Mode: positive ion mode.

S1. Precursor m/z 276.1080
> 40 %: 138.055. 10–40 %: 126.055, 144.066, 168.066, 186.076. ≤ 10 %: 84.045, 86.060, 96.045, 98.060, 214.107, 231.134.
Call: Composition C11H18NO7+; not identified further. Class: Organooxygen compounds. tR 1.5 min.
Annotated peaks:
- 86.060: C4H8NO+
- 96.045: C5H6NO+
- 98.060: C5H8NO+
- 126.055: C6H8NO2+
- 138.055: C7H8NO2+
- 144.066: C6H10NO3+
- 168.066: C8H10NO3+
- 186.076: C8H12NO4+ loss of C3H6O3

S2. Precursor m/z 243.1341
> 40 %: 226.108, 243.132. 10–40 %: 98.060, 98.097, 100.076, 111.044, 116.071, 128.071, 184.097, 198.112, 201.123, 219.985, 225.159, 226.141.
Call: Unassigned. tR 1.6 min.

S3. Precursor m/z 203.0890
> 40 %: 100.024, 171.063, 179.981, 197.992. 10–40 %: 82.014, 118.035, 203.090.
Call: Not annotated. tR 1.3 min.

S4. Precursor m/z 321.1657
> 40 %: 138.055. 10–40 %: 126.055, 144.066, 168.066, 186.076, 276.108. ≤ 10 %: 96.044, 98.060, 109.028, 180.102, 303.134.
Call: Composition C13H25N2O7+; not identified further. Class: Organooxygen compounds. tR 1.5 min.
Annotated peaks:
- 98.060: C5H8NO+
- 126.055: C6H8NO2+
- 138.055: C7H8NO2+
- 144.066: C6H10NO3+
- 168.066: C8H10NO3+
- 180.102: C10H14NO2+
- 186.076: C8H12NO4+
- 276.108: C11H18NO7+ loss of C2H7N

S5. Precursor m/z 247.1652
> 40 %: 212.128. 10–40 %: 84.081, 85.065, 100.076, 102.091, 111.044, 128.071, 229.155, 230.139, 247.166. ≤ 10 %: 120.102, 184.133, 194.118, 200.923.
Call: Composition C11H23N2O4+; not identified further. tR 1.1 min.
Annotated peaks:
- 84.081: C5H10N+
- 85.065: C5H9O+
- 100.076: C5H10NO+
- 102.091: C5H12NO+
- 111.044: C6H7O2+
- 120.102: C5H14NO2+
- 128.071: C6H10NO2+
- 184.133: C10H18NO2+ loss of CH5NO2
- 194.118: C11H16NO2+ loss of 2 H2O + NH3
- 212.128: C11H18NO3+ loss of H2O + NH3
- 229.155: C11H21N2O3+ loss of H2O
- 230.139: C11H20NO4+ loss of NH3
- 247.166: C11H23N2O4+ precursor

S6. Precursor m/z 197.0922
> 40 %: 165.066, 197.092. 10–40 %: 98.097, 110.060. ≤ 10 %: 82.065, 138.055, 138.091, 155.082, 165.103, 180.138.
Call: Composition C9H13N2O3+; not identified further. tR 1.5 min.
Annotated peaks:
- 98.097: C6H12N+ loss of C3HNO3
- 110.060: C6H8NO+ loss of C3H5NO2
- 138.091: C8H12NO+ loss of CHNO2
- 165.066: C8H9N2O2+ loss of CH4O
- 197.092: C9H13N2O3+ precursor

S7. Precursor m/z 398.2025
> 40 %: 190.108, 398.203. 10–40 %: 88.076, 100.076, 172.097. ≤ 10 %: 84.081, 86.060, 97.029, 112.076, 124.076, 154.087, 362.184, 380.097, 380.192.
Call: Tentative composition C16H32NO10+. tR 1.2 min.
Annotated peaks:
- 84.081: C5H10N+
- 86.060: C4H8NO+
- 88.076: C4H10NO+
- 97.029: C5H5O2+
- 100.076: C5H10NO+
- 112.076: C6H10NO+
- 124.076: C7H10NO+
- 154.087: C8H12NO2+
- 172.097: C8H14NO3+
- 190.108: C8H16NO4+
- 380.192: C16H30NO9+ loss of H2O
- 398.203: C16H32NO10+ precursor

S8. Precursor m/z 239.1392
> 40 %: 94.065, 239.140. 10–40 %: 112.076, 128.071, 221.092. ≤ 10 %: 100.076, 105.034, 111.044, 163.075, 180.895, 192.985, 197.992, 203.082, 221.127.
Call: Composition C12H19N2O3+; not identified further. tR 1.1 min.
Annotated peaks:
- 94.065: C6H8N+
- 100.076: C5H10NO+
- 105.034: C7H5O+
- 111.044: C6H7O2+
- 112.076: C6H10NO+
- 128.071: C6H10NO2+
- 163.075: C10H11O2+ loss of C2H8N2O
- 239.140: C12H19N2O3+ precursor

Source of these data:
Source given for the study: environmental samples
Acquired on: Q Exactive
Material: reef water dissolved organic matter
Setting: coral reef
Title: Moorea2021 Diel PearlJam Recharge
